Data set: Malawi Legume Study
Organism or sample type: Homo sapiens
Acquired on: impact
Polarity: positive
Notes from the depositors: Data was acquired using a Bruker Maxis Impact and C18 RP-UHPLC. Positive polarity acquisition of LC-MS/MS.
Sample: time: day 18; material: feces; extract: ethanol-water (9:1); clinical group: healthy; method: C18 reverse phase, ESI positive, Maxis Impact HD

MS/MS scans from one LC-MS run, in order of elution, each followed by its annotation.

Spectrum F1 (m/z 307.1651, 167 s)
m/z 164.070:100% C9H10NO2+ | 138.091:33% C8H12NO+ | 307.165:29% precursor | 182.081:28% C9H12NO3+ | 289.152:14% | 136.077:14% C8H10NO+ | 152.069:14% C8H10NO2+ | 165.075:11% | 124.069:6% | 137.077:6%
Result: Composition C16H23N2O4+; not identified further. (p = 0.99)

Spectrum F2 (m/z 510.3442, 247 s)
m/z 456.314:100% C28H42NO4+ loss of 3 H2O | 474.322:89% C28H44NO5+ loss of 2 H2O | 120.065:50% C4H10NO3+ | 337.251:39% | 319.243:27% | 510.337:27% precursor | 475.327:25% | 458.337:20% | 175.110:19% | 492.336:17% C28H46NO6+ loss of H2O
Result: Composition C28H48NO7+; not identified further. Likely class: Steroids and steroid derivatives. (p = 0.99)

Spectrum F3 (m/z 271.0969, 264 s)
m/z 137.060:100% C8H9O2+ | 254.251:16% | 241.125:10% | 161.057:9% | 249.031:9% | 217.046:8% | 84.959:7% | 218.992:7% | 248.991:6% | 267.310:6%
Result: Composition C16H15O4+; not identified further. (p = 0.96)
